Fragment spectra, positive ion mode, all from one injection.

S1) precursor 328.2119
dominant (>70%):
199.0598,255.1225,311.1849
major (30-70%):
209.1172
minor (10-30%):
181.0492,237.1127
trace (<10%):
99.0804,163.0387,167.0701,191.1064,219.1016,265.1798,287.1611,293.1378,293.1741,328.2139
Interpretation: Ion C17H30NO5+, likely [M+NH4]+ of C17H26O5; structure open. Retention 9.5 min.
Annotated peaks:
  163.0387: C9H7O3+ (loss of C8H23NO2)
  167.0701: C9H11O3+ (loss of C8H19NO2)
  199.0598: C9H11O5+ (loss of C8H19N)
  209.1172: C12H17O3+ (loss of C5H13NO2)
  255.1225: C13H19O5+ (loss of C4H11N)
  265.1798: C16H25O3+ (loss of CH5NO2)
  293.1741: C17H25O4+ (loss of H2O + NH3)
  311.1849: C17H27O5+ (loss of NH3)
  328.2139: C17H30NO5+ (precursor)

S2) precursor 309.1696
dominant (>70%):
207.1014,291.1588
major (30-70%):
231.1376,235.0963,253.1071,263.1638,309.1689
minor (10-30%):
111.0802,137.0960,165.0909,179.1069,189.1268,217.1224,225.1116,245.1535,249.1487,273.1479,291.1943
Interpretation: Composition C17H25O5+; not identified further. Retention 9.6 min.
Annotated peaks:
  111.0802: C7H11O+ (loss of C10H14O4)
  137.0960: C9H13O+ (loss of C8H12O4)
  165.0909: C10H13O2+ (loss of C7H12O3)
  179.1069: C11H15O2+ (loss of C6H10O3)
  189.1268: C13H17O+ (loss of C4H8O4)
  207.1014: C12H15O3+ (loss of C5H10O2)
  217.1224: C14H17O2+ (loss of C3H8O3)
  225.1116: C12H17O4+ (loss of C5H8O)
  231.1376: C15H19O2+ (loss of C2H6O3)
  235.0963: C13H15O4+ (loss of C4H10O)
  245.1535: C16H21O2+ (loss of CH2O2 + H2O)
  249.1487: C15H21O3+ (loss of C2H4O2)
  253.1071: C13H17O5+ (loss of C4H8)
  263.1638: C16H23O3+ (loss of CH2O2)
  273.1479: C17H21O3+ (loss of 2 H2O)
  291.1588: C17H23O4+ (loss of H2O)
  309.1689: C17H25O5+ (precursor)

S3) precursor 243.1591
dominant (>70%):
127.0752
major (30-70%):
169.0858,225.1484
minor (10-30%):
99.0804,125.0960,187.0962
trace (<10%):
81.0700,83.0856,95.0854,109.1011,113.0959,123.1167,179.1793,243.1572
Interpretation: Ion C13H23O4+, likely [M+H]+ of C13H22O4; structure open. Retention 9.8 min.
Annotated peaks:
  81.0700: C6H9+ (loss of C7H14O4)
  95.0854: C7H11+ (loss of C6H12O4)
  99.0804: C6H11O+ (loss of C7H12O3)
  109.1011: C8H13+ (loss of C5H10O4)
  123.1167: C9H15+ (loss of C4H8O4)
  125.0960: C8H13O+ (loss of C5H10O3)
  127.0752: C7H11O2+ (loss of C6H12O2)
  169.0858: C9H13O3+ (loss of C4H10O)
  187.0962: C9H15O4+ (loss of C4H8)
  225.1484: C13H21O3+ (loss of H2O)
  243.1572: C13H23O4+ (precursor)

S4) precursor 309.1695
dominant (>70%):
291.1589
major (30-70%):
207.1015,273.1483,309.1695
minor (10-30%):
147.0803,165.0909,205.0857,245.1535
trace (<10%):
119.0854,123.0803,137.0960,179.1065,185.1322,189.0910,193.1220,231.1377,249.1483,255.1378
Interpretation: Ion C17H25O5+, likely [M+H]+ of C17H24O5; structure open. Retention 9.8 min.
Annotated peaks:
  119.0854: C9H11+ (loss of C8H14O5)
  137.0960: C9H13O+ (loss of C8H12O4)
  147.0803: C10H11O+ (loss of C7H14O4)
  165.0909: C10H13O2+ (loss of C7H12O3)
  179.1065: C11H15O2+ (loss of C6H10O3)
  185.1322: C14H17+ (loss of C3H8O5)
  189.0910: C12H13O2+ (loss of C5H12O3)
  193.1220: C12H17O2+ (loss of C5H8O3)
  205.0857: C12H13O3+ (loss of C5H12O2)
  207.1015: C12H15O3+ (loss of C5H10O2)
  231.1377: C15H19O2+ (loss of C2H6O3)
  245.1535: C16H21O2+ (loss of CH2O2 + H2O)
  249.1483: C15H21O3+ (loss of C2H4O2)
  255.1378: C17H19O2+ (loss of 3 H2O)
  273.1483: C17H21O3+ (loss of 2 H2O)
  291.1589: C17H23O4+ (loss of H2O)
  309.1695: C17H25O5+ (precursor)

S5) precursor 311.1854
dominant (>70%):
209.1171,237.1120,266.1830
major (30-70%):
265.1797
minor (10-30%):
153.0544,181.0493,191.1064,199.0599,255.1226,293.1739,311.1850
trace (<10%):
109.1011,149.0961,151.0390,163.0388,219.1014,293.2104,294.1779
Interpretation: Composition C17H27O5+; not identified further. This ion alone may not settle the call. Retention 9.8 min.
Annotated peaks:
  109.1011: C8H13+
  149.0961: C10H13O+ (loss of C7H14O4)
  151.0390: C8H7O3+ (loss of C9H20O2)
  153.0544: C8H9O3+ (loss of C9H18O2)
  163.0388: C9H7O3+ (loss of C8H20O2)
  181.0493: C9H9O4+ (loss of C8H18O)
  191.1064: C12H15O2+ (loss of C5H12O3)
  199.0599: C9H11O5+ (loss of C8H16)
  209.1171: C12H17O3+ (loss of C5H10O2)
  237.1120: C13H17O4+ (loss of C4H10O)
  255.1226: C13H19O5+ (loss of C4H8)
  265.1797: C16H25O3+ (loss of CH2O2)
  293.1739: C17H25O4+ (loss of H2O)
  311.1850: C17H27O5+ (precursor)

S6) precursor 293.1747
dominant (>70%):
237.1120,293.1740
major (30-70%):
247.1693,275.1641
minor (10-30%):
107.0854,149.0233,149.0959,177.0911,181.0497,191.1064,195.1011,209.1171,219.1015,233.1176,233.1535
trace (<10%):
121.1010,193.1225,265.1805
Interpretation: Composition C17H25O4+; not identified further. Retention 9.9 min.
Annotated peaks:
  107.0854: C8H11+ (loss of C9H14O4)
  121.1010: C9H13+ (loss of C8H12O4)
  149.0233: C8H5O3+ (loss of C9H20O)
  149.0959: C10H13O+ (loss of C7H12O3)
  177.0911: C11H13O2+ (loss of C6H12O2)
  181.0497: C9H9O4+ (loss of C8H16)
  191.1064: C12H15O2+ (loss of C5H10O2)
  193.1225: C12H17O2+ (loss of C5H8O2)
  195.1011: C11H15O3+ (loss of C6H10O)
  209.1171: C12H17O3+ (loss of C5H8O)
  219.1015: C13H15O3+ (loss of C4H10O)
  233.1176: C14H17O3+ (loss of C3H8O)
  233.1535: C15H21O2+ (loss of C2H4O2)
  237.1120: C13H17O4+ (loss of C4H8)
  247.1693: C16H23O2+ (loss of CH2O2)
  265.1805: C16H25O3+ (loss of CO)
  275.1641: C17H23O3+ (loss of H2O)
  293.1740: C17H25O4+ (precursor)

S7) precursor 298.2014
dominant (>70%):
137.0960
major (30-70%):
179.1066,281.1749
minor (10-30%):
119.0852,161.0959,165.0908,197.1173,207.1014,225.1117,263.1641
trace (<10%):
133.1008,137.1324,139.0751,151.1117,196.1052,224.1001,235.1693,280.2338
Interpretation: Composition C16H28NO4+; not identified further. Retention 9.8 min.
Annotated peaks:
  119.0852: C9H11+ (loss of C7H17NO4)
  133.1008: C10H13+ (loss of C6H15NO4)
  137.0960: C9H13O+ (loss of C7H15NO3)
  137.1324: C10H17+ (loss of C6H11NO4)
  139.0751: C8H11O2+ (loss of C8H17NO2)
  151.1117: C10H15O+ (loss of C6H13NO3)
  161.0959: C11H13O+ (loss of C5H15NO3)
  165.0908: C10H13O2+ (loss of C6H15NO2)
  179.1066: C11H15O2+ (loss of C5H13NO2)
  197.1173: C11H17O3+ (loss of C5H11NO)
  225.1117: C12H17O4+ (loss of C4H11N)
  235.1693: C15H23O2+ (loss of CH5NO2)
  263.1641: C16H23O3+ (loss of H2O + NH3)
  281.1749: C16H25O4+ (loss of NH3)

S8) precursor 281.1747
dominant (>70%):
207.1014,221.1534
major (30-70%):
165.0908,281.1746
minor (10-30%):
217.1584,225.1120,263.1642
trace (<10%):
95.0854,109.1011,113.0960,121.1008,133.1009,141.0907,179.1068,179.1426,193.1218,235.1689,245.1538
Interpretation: Ion C16H25O4+, likely [M+H]+ of C16H24O4; structure open. Retention 9.6 min.
Annotated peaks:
  95.0854: C7H11+ (loss of C9H14O4)
  109.1011: C8H13+ (loss of C8H12O4)
  113.0960: C7H13O+ (loss of C9H12O3)
  121.1008: C9H13+ (loss of C7H12O4)
  133.1009: C10H13+ (loss of C6H12O4)
  141.0907: C8H13O2+ (loss of C8H12O2)
  165.0908: C10H13O2+ (loss of C6H12O2)
  179.1068: C11H15O2+ (loss of C5H10O2)
  179.1426: C12H19O+ (loss of C4H6O3)
  193.1218: C12H17O2+ (loss of C4H8O2)
  207.1014: C12H15O3+ (loss of C4H10O)
  217.1584: C15H21O+ (loss of CH2O2 + H2O)
  221.1534: C14H21O2+ (loss of C2H4O2)
  225.1120: C12H17O4+ (loss of C4H8)
  235.1689: C15H23O2+ (loss of CH2O2)
  245.1538: C16H21O2+ (loss of 2 H2O)
  263.1642: C16H23O3+ (loss of H2O)
  281.1746: C16H25O4+ (precursor)

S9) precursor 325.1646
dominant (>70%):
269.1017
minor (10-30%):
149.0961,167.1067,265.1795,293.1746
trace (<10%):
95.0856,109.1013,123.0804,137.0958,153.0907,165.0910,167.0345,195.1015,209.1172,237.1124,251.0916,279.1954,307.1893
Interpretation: Ion C17H25O6+, likely [M+H]+ of C17H24O6; structure open. Retention 9.5 min.
Annotated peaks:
  95.0856: C7H11+
  109.1013: C8H13+
  137.0958: C9H13O+ (loss of C8H12O5)
  149.0961: C10H13O+ (loss of C7H12O5)
  153.0907: C9H13O2+ (loss of C8H12O4)
  165.0910: C10H13O2+ (loss of C7H12O4)
  167.0345: C8H7O4+ (loss of C9H18O2)
  167.1067: C10H15O2+ (loss of C7H10O4)
  195.1015: C11H15O3+ (loss of C6H10O3)
  209.1172: C12H17O3+ (loss of C5H8O3)
  237.1124: C13H17O4+ (loss of C4H8O2)
  251.0916: C13H15O5+ (loss of C4H10O)
  269.1017: C13H17O6+ (loss of C4H8)

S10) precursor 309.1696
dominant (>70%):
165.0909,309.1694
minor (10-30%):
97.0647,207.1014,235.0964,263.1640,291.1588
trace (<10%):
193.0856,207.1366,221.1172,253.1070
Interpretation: Composition C17H25O5+; not identified further. Retention 9.7 min.
Annotated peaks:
  97.0647: C6H9O+
  165.0909: C10H13O2+ (loss of C7H12O3)
  207.1014: C12H15O3+ (loss of C5H10O2)
  235.0964: C13H15O4+ (loss of C4H10O)
  253.1070: C13H17O5+ (loss of C4H8)
  263.1640: C16H23O3+ (loss of CH2O2)
  291.1588: C17H23O4+ (loss of H2O)
  309.1694: C17H25O5+ (precursor)

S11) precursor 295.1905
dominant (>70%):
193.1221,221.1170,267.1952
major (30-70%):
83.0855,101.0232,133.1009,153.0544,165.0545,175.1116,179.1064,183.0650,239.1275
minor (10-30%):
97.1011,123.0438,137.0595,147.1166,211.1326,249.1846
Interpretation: Composition C17H27O4+; not identified further. Retention 9.7 min.
Annotated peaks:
  83.0855: C6H11+
  97.1011: C7H13+ (loss of C10H14O4)
  101.0232: C4H5O3+ (loss of C13H22O)
  123.0438: C7H7O2+ (loss of C10H20O2)
  133.1009: C10H13+ (loss of C7H14O4)
  137.0595: C8H9O2+ (loss of C9H18O2)
  147.1166: C11H15+ (loss of C6H12O4)
  153.0544: C8H9O3+ (loss of C9H18O)
  165.0545: C9H9O3+ (loss of C8H18O)
  175.1116: C12H15O+ (loss of C5H12O3)
  179.1064: C11H15O2+ (loss of C6H12O2)
  183.0650: C9H11O4+ (loss of C8H16)
  193.1221: C12H17O2+ (loss of C5H10O2)
  211.1326: C12H19O3+ (loss of C5H8O)
  221.1170: C13H17O3+ (loss of C4H10O)
  239.1275: C13H19O4+ (loss of C4H8)
  249.1846: C16H25O2+ (loss of CH2O2)
  267.1952: C16H27O3+ (loss of CO)

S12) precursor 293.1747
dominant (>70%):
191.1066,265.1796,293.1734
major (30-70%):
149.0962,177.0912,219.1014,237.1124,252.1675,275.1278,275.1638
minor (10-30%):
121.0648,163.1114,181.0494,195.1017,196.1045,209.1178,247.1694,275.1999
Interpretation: Composition C17H25O4+; not identified further. Retention 9.8 min.
Annotated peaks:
  121.0648: C8H9O+ (loss of C9H16O3)
  149.0962: C10H13O+ (loss of C7H12O3)
  163.1114: C11H15O+ (loss of C6H10O3)
  177.0912: C11H13O2+ (loss of C6H12O2)
  181.0494: C9H9O4+ (loss of C8H16)
  191.1066: C12H15O2+ (loss of C5H10O2)
  195.1017: C11H15O3+ (loss of C6H10O)
  209.1178: C12H17O3+ (loss of C5H8O)
  219.1014: C13H15O3+ (loss of C4H10O)
  237.1124: C13H17O4+ (loss of C4H8)
  247.1694: C16H23O2+ (loss of CH2O2)
  265.1796: C16H25O3+ (loss of CO)
  275.1638: C17H23O3+ (loss of H2O)
  293.1734: C17H25O4+ (precursor)

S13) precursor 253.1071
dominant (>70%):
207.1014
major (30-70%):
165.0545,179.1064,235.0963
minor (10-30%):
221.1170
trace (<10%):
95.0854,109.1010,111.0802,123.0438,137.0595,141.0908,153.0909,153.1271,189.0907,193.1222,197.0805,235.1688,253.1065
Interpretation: Composition C13H17O5+; not identified further. Retention 9.5 min.
Annotated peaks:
  109.1010: C8H13+ (loss of C5H4O5)
  123.0438: C7H7O2+ (loss of C6H10O3)
  137.0595: C8H9O2+ (loss of C5H8O3)
  141.0908: C8H13O2+ (loss of C5H4O3)
  153.0909: C9H13O2+ (loss of C4H4O3)
  153.1271: C10H17O+ (loss of C3O4)
  165.0545: C9H9O3+ (loss of C4H8O2)
  179.1064: C11H15O2+ (loss of C2H2O3)
  189.0907: C12H13O2+ (loss of CH2O2 + H2O)
  197.0805: C10H13O4+ (loss of C3H4O)
  207.1014: C12H15O3+ (loss of CH2O2)
  235.0963: C13H15O4+ (loss of H2O)
  253.1065: C13H17O5+ (precursor)

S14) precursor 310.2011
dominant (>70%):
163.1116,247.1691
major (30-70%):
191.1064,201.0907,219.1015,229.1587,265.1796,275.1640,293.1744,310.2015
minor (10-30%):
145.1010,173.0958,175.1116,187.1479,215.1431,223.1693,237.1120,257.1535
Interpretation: Ion C17H28NO4+, likely [M+NH4]+ of C17H24O4; structure open. Retention 9.6 min.
Possible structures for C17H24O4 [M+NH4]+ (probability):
  C=CCC1C(=O)OC2OC3(C)CCC4C(C)CCC1C24O3, p=10%
  other, p=90%
Annotated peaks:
  145.1010: C11H13+ (loss of C6H15NO4)
  163.1116: C11H15O+ (loss of C6H13NO3)
  175.1116: C12H15O+ (loss of C5H13NO3)
  187.1479: C14H19+ (loss of C3H9NO4)
  191.1064: C12H15O2+ (loss of C5H13NO2)
  215.1431: C15H19O+ (loss of C2H9NO3)
  223.1693: C14H23O2+ (loss of C3H5NO2)
  229.1587: C16H21O+ (loss of CH7NO3)
  237.1120: C13H17O4+ (loss of C4H11N)
  247.1691: C16H23O2+ (loss of CH5NO2)
  257.1535: C17H21O2+ (loss of 2 H2O + NH3)
  265.1796: C16H25O3+ (loss of CH3NO)
  275.1640: C17H23O3+ (loss of H2O + NH3)
  293.1744: C17H25O4+ (loss of NH3)
  310.2015: C17H28NO4+ (precursor)

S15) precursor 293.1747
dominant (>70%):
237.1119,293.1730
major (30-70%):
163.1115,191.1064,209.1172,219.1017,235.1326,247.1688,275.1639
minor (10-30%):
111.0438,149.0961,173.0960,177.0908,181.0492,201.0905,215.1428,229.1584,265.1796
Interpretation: Composition C17H25O4+; not identified further. Retention 9.6 min.
Annotated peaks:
  111.0438: C6H7O2+ (loss of C11H18O2)
  149.0961: C10H13O+ (loss of C7H12O3)
  163.1115: C11H15O+ (loss of C6H10O3)
  173.0960: C12H13O+ (loss of C5H12O3)
  177.0908: C11H13O2+ (loss of C6H12O2)
  181.0492: C9H9O4+ (loss of C8H16)
  191.1064: C12H15O2+ (loss of C5H10O2)
  209.1172: C12H17O3+ (loss of C5H8O)
  215.1428: C15H19O+ (loss of C2H6O3)
  219.1017: C13H15O3+ (loss of C4H10O)
  229.1584: C16H21O+ (loss of CH2O2 + H2O)
  235.1326: C14H19O3+ (loss of C3H6O)
  237.1119: C13H17O4+ (loss of C4H8)
  247.1688: C16H23O2+ (loss of CH2O2)
  265.1796: C16H25O3+ (loss of CO)
  275.1639: C17H23O3+ (loss of H2O)
  293.1730: C17H25O4+ (precursor)

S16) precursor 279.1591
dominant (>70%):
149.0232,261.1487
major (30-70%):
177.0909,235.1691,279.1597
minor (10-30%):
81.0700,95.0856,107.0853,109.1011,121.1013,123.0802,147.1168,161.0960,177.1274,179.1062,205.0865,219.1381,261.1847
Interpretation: Composition C16H23O4+; not identified further. Retention 9.9 min.
Annotated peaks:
  81.0700: C6H9+ (loss of C10H14O4)
  95.0856: C7H11+ (loss of C9H12O4)
  107.0853: C8H11+ (loss of C8H12O4)
  109.1011: C8H13+ (loss of C8H10O4)
  121.1013: C9H13+ (loss of C7H10O4)
  147.1168: C11H15+ (loss of C5H8O4)
  149.0232: C8H5O3+ (loss of C8H18O)
  161.0960: C11H13O+ (loss of C5H10O3)
  177.0909: C11H13O2+ (loss of C5H10O2)
  177.1274: C12H17O+ (loss of C4H6O3)
  179.1062: C11H15O2+ (loss of C5H8O2)
  205.0865: C12H13O3+ (loss of C4H10O)
  219.1381: C14H19O2+ (loss of C2H4O2)
  235.1691: C15H23O2+ (loss of CO2)
  261.1487: C16H21O3+ (loss of H2O)
  279.1597: C16H23O4+ (precursor)

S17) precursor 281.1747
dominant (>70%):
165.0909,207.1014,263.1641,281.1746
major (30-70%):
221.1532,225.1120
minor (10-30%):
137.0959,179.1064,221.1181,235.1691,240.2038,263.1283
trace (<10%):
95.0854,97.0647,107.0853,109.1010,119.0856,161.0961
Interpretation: Composition C16H25O4+; not identified further. Retention 9.8 min.
Annotated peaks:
  95.0854: C7H11+ (loss of C9H14O4)
  97.0647: C6H9O+ (loss of C10H16O3)
  107.0853: C8H11+ (loss of C8H14O4)
  109.1010: C8H13+ (loss of C8H12O4)
  119.0856: C9H11+ (loss of C7H14O4)
  137.0959: C9H13O+ (loss of C7H12O3)
  161.0961: C11H13O+ (loss of C5H12O3)
  165.0909: C10H13O2+ (loss of C6H12O2)
  179.1064: C11H15O2+ (loss of C5H10O2)
  207.1014: C12H15O3+ (loss of C4H10O)
  221.1532: C14H21O2+ (loss of C2H4O2)
  225.1120: C12H17O4+ (loss of C4H8)
  235.1691: C15H23O2+ (loss of CH2O2)
  263.1641: C16H23O3+ (loss of H2O)
  281.1746: C16H25O4+ (precursor)

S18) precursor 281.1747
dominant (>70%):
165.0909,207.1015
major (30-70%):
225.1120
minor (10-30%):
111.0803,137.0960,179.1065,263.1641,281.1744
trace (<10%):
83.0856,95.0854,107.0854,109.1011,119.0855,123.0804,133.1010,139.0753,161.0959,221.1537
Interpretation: Composition C16H25O4+; not identified further. Retention 9.9 min.
Annotated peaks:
  83.0856: C6H11+ (loss of C10H14O4)
  95.0854: C7H11+ (loss of C9H14O4)
  107.0854: C8H11+ (loss of C8H14O4)
  109.1011: C8H13+ (loss of C8H12O4)
  111.0803: C7H11O+ (loss of C9H14O3)
  119.0855: C9H11+ (loss of C7H14O4)
  133.1010: C10H13+ (loss of C6H12O4)
  137.0960: C9H13O+ (loss of C7H12O3)
  139.0753: C8H11O2+ (loss of C8H14O2)
  161.0959: C11H13O+ (loss of C5H12O3)
  165.0909: C10H13O2+ (loss of C6H12O2)
  179.1065: C11H15O2+ (loss of C5H10O2)
  207.1015: C12H15O3+ (loss of C4H10O)
  221.1537: C14H21O2+ (loss of C2H4O2)
  225.1120: C12H17O4+ (loss of C4H8)
  263.1641: C16H23O3+ (loss of H2O)
  281.1744: C16H25O4+ (precursor)

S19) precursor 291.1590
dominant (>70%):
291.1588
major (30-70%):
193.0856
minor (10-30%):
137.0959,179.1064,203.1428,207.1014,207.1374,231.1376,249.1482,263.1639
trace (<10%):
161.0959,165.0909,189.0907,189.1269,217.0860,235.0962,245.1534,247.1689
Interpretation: Composition C17H23O4+; not identified further. Retention 9.4 min.
Annotated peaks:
  137.0959: C9H13O+ (loss of C8H10O3)
  161.0959: C11H13O+ (loss of C6H10O3)
  165.0909: C10H13O2+ (loss of C7H10O2)
  179.1064: C11H15O2+ (loss of C6H8O2)
  189.0907: C12H13O2+ (loss of C5H10O2)
  189.1269: C13H17O+ (loss of C4H6O3)
  193.0856: C11H13O3+ (loss of C6H10O)
  203.1428: C14H19O+ (loss of C3H4O3)
  207.1014: C12H15O3+ (loss of C5H8O)
  207.1374: C13H19O2+ (loss of C4H4O2)
  217.0860: C13H13O3+ (loss of C4H10O)
  231.1376: C15H19O2+ (loss of C2H4O2)
  235.0962: C13H15O4+ (loss of C4H8)
  245.1534: C16H21O2+ (loss of CH2O2)
  247.1689: C16H23O2+ (loss of CO2)
  249.1482: C15H21O3+ (loss of C2H2O)
  263.1639: C16H23O3+ (loss of CO)
  291.1588: C17H23O4+ (precursor)

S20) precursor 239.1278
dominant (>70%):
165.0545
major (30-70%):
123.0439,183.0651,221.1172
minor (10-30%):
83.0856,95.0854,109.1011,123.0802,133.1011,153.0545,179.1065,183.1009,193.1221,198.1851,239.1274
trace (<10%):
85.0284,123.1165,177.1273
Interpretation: Composition C13H19O4+; not identified further. Retention 9.7 min.
Annotated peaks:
  83.0856: C6H11+ (loss of C7H8O4)
  85.0284: C4H5O2+ (loss of C9H14O2)
  95.0854: C7H11+ (loss of C6H8O4)
  109.1011: C8H13+ (loss of C5H6O4)
  123.0439: C7H7O2+ (loss of C6H12O2)
  123.1165: C9H15+ (loss of C4H4O4)
  133.1011: C10H13+ (loss of C3H6O4)
  153.0545: C8H9O3+ (loss of C5H10O)
  165.0545: C9H9O3+ (loss of C4H10O)
  177.1273: C12H17O+ (loss of CH2O3)
  179.1065: C11H15O2+ (loss of C2H4O2)
  183.0651: C9H11O4+ (loss of C4H8)
  183.1009: C10H15O3+ (loss of C3H4O)
  193.1221: C12H17O2+ (loss of CH2O2)
  221.1172: C13H17O3+ (loss of H2O)
  239.1274: C13H19O4+ (precursor)

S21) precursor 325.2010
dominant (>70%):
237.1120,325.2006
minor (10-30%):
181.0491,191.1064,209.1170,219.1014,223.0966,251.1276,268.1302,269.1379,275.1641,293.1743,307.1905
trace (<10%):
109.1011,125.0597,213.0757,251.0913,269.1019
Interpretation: Composition C18H29O5+; not identified further. Retention 9.6 min.
Annotated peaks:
  109.1011: C8H13+
  125.0597: C7H9O2+
  181.0491: C9H9O4+ (loss of C9H20O)
  191.1064: C12H15O2+ (loss of C6H14O3)
  209.1170: C12H17O3+ (loss of C6H12O2)
  213.0757: C10H13O5+ (loss of C8H16)
  223.0966: C12H15O4+ (loss of C6H14O)
  237.1120: C13H17O4+ (loss of C5H12O)
  251.1276: C14H19O4+ (loss of C4H10O)
  268.1302: C14H20O5+•
  269.1379: C14H21O5+ (loss of C4H8)
  275.1641: C17H23O3+ (loss of CH6O2)
  293.1743: C17H25O4+ (loss of CH4O)
  307.1905: C18H27O4+ (loss of H2O)
  325.2006: C18H29O5+ (precursor)

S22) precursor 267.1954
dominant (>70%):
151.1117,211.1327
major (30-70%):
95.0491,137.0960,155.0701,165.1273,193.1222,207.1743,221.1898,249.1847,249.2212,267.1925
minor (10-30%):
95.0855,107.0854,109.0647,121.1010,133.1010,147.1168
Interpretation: No annotation. Retention 9.8 min.

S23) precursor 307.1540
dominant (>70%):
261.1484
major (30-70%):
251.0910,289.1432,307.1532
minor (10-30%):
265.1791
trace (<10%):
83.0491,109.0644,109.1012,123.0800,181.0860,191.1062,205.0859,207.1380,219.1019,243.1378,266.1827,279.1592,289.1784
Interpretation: Ion C17H23O5+, likely [M+H]+ of C17H22O5; structure open. Retention 9.4 min.
Annotated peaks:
  83.0491: C5H7O+
  109.0644: C7H9O+ (loss of C10H14O4)
  109.1012: C8H13+ (loss of C9H10O5)
  181.0860: C10H13O3+ (loss of C7H10O2)
  191.1062: C12H15O2+ (loss of C5H8O3)
  205.0859: C12H13O3+ (loss of C5H10O2)
  207.1380: C13H19O2+ (loss of C4H4O3)
  219.1019: C13H15O3+ (loss of C4H8O2)
  251.0910: C13H15O5+ (loss of C4H8)
  261.1484: C16H21O3+ (loss of CH2O2)
  279.1592: C16H23O4+ (loss of CO)
  289.1432: C17H21O4+ (loss of H2O)
  307.1532: C17H23O5+ (precursor)

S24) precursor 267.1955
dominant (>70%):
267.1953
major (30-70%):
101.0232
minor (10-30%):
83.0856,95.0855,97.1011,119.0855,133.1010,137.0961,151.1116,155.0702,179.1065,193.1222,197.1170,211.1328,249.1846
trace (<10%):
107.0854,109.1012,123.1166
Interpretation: Composition C16H27O3+; not identified further. Retention 9.7 min.
Annotated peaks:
  83.0856: C6H11+ (loss of C10H16O3)
  95.0855: C7H11+ (loss of C9H16O3)
  97.1011: C7H13+ (loss of C9H14O3)
  101.0232: C4H5O3+ (loss of C12H22)
  107.0854: C8H11+ (loss of C8H16O3)
  109.1012: C8H13+ (loss of C8H14O3)
  119.0855: C9H11+ (loss of C7H16O3)
  123.1166: C9H15+ (loss of C7H12O3)
  133.1010: C10H13+ (loss of C6H14O3)
  137.0961: C9H13O+ (loss of C7H14O2)
  151.1116: C10H15O+ (loss of C6H12O2)
  155.0702: C8H11O3+ (loss of C8H16)
  179.1065: C11H15O2+ (loss of C5H12O)
  193.1222: C12H17O2+ (loss of C4H10O)
  197.1170: C11H17O3+ (loss of C5H10)
  211.1328: C12H19O3+ (loss of C4H8)
  249.1846: C16H25O2+ (loss of H2O)
  267.1953: C16H27O3+ (precursor)

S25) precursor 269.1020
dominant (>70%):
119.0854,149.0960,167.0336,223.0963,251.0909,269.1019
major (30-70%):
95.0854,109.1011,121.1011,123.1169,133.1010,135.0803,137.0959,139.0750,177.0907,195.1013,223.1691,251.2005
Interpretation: Composition C13H17O6+; not identified further. Retention 9.7 min.
Annotated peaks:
  95.0854: C7H11+ (loss of C6H6O6)
  109.1011: C8H13+ (loss of C5H4O6)
  119.0854: C9H11+ (loss of C4H6O6)
  121.1011: C9H13+ (loss of C4H4O6)
  123.1169: C9H15+ (loss of C4H2O6)
  133.1010: C10H13+ (loss of C3H4O6)
  135.0803: C9H11O+ (loss of C4H6O5)
  137.0959: C9H13O+ (loss of C4H4O5)
  139.0750: C8H11O2+ (loss of C5H6O4)
  149.0960: C10H13O+ (loss of C3H4O5)
  167.0336: C8H7O4+ (loss of C5H10O2)
  177.0907: C11H13O2+ (loss of C2H4O4)
  195.1013: C11H15O3+ (loss of C2H2O3)
  223.0963: C12H15O4+ (loss of CH2O2)
  251.0909: C13H15O5+ (loss of H2O)
  269.1019: C13H17O6+ (precursor)

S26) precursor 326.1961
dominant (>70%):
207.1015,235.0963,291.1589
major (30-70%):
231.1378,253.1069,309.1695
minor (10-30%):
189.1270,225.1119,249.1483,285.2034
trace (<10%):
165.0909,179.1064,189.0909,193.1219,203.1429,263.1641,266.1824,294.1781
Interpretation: Ion C17H28NO5+, likely [M+NH4]+ of C17H24O5; structure open. Retention 9.5 min.
Annotated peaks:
  165.0909: C10H13O2+ (loss of C7H15NO3)
  179.1064: C11H15O2+ (loss of C6H13NO3)
  189.1270: C13H17O+ (loss of C4H11NO4)
  193.1219: C12H17O2+ (loss of C5H11NO3)
  203.1429: C14H19O+ (loss of C3H9NO4)
  207.1015: C12H15O3+ (loss of C5H13NO2)
  225.1119: C12H17O4+ (loss of C5H11NO)
  231.1378: C15H19O2+ (loss of C2H9NO3)
  249.1483: C15H21O3+ (loss of C2H7NO2)
  253.1069: C13H17O5+ (loss of C4H11N)
  263.1641: C16H23O3+ (loss of CH5NO2)
  291.1589: C17H23O4+ (loss of H2O + NH3)
  309.1695: C17H25O5+ (loss of NH3)

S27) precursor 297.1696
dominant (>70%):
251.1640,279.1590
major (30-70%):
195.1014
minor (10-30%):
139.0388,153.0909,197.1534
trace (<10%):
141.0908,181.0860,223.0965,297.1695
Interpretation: Ion C16H25O5+, likely [M+H]+ of C16H24O5; structure open. Retention 9.4 min.
Annotated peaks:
  139.0388: C7H7O3+ (loss of C9H18O2)
  141.0908: C8H13O2+ (loss of C8H12O3)
  153.0909: C9H13O2+ (loss of C7H12O3)
  195.1014: C11H15O3+ (loss of C5H10O2)
  197.1534: C12H21O2+ (loss of C4H4O3)
  223.0965: C12H15O4+ (loss of C4H10O)
  251.1640: C15H23O3+ (loss of CH2O2)
  279.1590: C16H23O4+ (loss of H2O)
  297.1695: C16H25O5+ (precursor)

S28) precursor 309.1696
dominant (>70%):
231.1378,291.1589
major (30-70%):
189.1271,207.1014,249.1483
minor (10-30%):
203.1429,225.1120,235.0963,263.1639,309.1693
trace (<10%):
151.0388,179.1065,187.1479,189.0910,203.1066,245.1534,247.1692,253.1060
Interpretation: Composition C17H25O5+; not identified further. Retention 9.5 min.
Annotated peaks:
  151.0388: C8H7O3+ (loss of C9H18O2)
  179.1065: C11H15O2+ (loss of C6H10O3)
  187.1479: C14H19+ (loss of C3H6O5)
  189.0910: C12H13O2+ (loss of C5H12O3)
  189.1271: C13H17O+ (loss of C4H8O4)
  203.1066: C13H15O2+ (loss of C4H10O3)
  203.1429: C14H19O+ (loss of C3H6O4)
  207.1014: C12H15O3+ (loss of C5H10O2)
  225.1120: C12H17O4+ (loss of C5H8O)
  231.1378: C15H19O2+ (loss of C2H6O3)
  235.0963: C13H15O4+ (loss of C4H10O)
  245.1534: C16H21O2+ (loss of CH2O2 + H2O)
  247.1692: C16H23O2+ (loss of CH2O3)
  249.1483: C15H21O3+ (loss of C2H4O2)
  253.1060: C13H17O5+ (loss of C4H8)
  263.1639: C16H23O3+ (loss of CH2O2)
  291.1589: C17H23O4+ (loss of H2O)
  309.1693: C17H25O5+ (precursor)

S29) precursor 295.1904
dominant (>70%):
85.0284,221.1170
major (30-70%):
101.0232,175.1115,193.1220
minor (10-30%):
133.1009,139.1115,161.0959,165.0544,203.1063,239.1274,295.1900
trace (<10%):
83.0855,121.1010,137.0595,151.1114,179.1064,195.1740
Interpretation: Composition C17H27O4+; not identified further. Retention 9.6 min.
Annotated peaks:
  83.0855: C6H11+
  85.0284: C4H5O2+
  101.0232: C4H5O3+ (loss of C13H22O)
  121.1010: C9H13+ (loss of C8H14O4)
  133.1009: C10H13+ (loss of C7H14O4)
  137.0595: C8H9O2+ (loss of C9H18O2)
  139.1115: C9H15O+ (loss of C8H12O3)
  151.1114: C10H15O+ (loss of C7H12O3)
  161.0959: C11H13O+ (loss of C6H14O3)
  165.0544: C9H9O3+ (loss of C8H18O)
  175.1115: C12H15O+ (loss of C5H12O3)
  179.1064: C11H15O2+ (loss of C6H12O2)
  193.1220: C12H17O2+ (loss of C5H10O2)
  195.1740: C13H23O+ (loss of C4H4O3)
  221.1170: C13H17O3+ (loss of C4H10O)
  239.1274: C13H19O4+ (loss of C4H8)
  295.1900: C17H27O4+ (precursor)

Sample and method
Mass spectrometer: Q Exactive
Run type: blank
Title: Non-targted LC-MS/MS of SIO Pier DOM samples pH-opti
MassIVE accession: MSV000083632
